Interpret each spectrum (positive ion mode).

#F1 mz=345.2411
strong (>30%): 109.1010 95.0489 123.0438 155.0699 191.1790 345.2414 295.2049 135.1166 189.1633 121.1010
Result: Composition C22H33O3+; not identified further. Likely class: Prenol lipids. Elutes at 7.1 min.
Annotated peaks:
  m/z 345.2414 C22H33O3+ (precursor)
  m/z 295.2049 C21H27O+ (loss of CH6O2)
  m/z 191.1790 C14H23+ (loss of C8H10O3)
  m/z 189.1633 C14H21+ (loss of C8H12O3)
  m/z 155.0699 C8H11O3+ (loss of C14H22)
  m/z 135.1166 C10H15+
  m/z 123.0438 C7H7O2+
  m/z 121.1010 C9H13+
  m/z 109.1010 C8H13+
  m/z 95.0489 C6H7O+

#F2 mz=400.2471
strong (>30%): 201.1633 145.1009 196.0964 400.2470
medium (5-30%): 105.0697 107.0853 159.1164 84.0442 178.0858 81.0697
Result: Formula C24H33NO4, ion [M+H]+. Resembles Altersetin (CC=CC=CC1C=CC2CC(C)CCC2C1(C)C(O)=C1C(=O)C(C(C)O)N=C1O) but not peak for peak; possibly an isomer. Could also be CC=CC=CC1C=CC2CC(C)CCC2C1(C)C(=O)c1c(O)[nH]c(C(C)O)c1O. Compound class: Organoheterocyclic compounds / Pyrrolines. Elutes at 7.2 min.
Annotated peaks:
  m/z 400.2470 C24H34NO4+ (precursor)
  m/z 201.1633 C15H21+ (loss of C9H13NO4)
  m/z 196.0964 C10H14NO3+
  m/z 178.0858 C10H12NO2+
  m/z 159.1164 C12H15+
  m/z 145.1009 C11H13+
  m/z 107.0853 C8H11+
  m/z 105.0697 C8H9+
  m/z 84.0442 C4H6NO+
  m/z 81.0697 C6H9+

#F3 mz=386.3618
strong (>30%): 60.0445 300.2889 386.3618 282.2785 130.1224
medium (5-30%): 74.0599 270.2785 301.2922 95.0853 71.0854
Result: Composition C23H48NO3+; not identified further. Elutes at 7.2 min.
Annotated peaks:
  m/z 386.3618 C23H48NO3+ (precursor)
  m/z 300.2889 C18H38NO2+ (loss of C5H10O)
  m/z 282.2785 C18H36NO+ (loss of C5H12O2)
  m/z 270.2785 C17H36NO+ (loss of C6H12O2)
  m/z 130.1224 C7H16NO+
  m/z 95.0853 C7H11+
  m/z 74.0599 C3H8NO+
  m/z 71.0854 C5H11+
  m/z 60.0445 C2H6NO+

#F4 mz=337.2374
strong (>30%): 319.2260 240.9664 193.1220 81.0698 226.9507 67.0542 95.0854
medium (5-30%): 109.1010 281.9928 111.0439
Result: Ion C20H33O4+, likely [M+H]+ of C20H32O4; structure open. Elutes at 7.2 min.
Annotated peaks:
  m/z 319.2260 C20H31O3+ (loss of H2O)
  m/z 193.1220 C12H17O2+ (loss of C8H16O2)
  m/z 111.0439 C6H7O2+
  m/z 109.1010 C8H13+
  m/z 95.0854 C7H11+
  m/z 81.0698 C6H9+
  m/z 67.0542 C5H7+

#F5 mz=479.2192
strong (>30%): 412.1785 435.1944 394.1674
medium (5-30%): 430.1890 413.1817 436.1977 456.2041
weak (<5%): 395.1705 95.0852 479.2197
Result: Not annotated. Elutes at 7.3 min.

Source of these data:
Sample origin: Alternaria
Instrument: Q Exactive
Time: 3 weeks
Extract: ethyl acetate
Material: fungal culture extract
Method: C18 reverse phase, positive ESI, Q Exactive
Data set: Chemical and Genetic Fungal Diversity
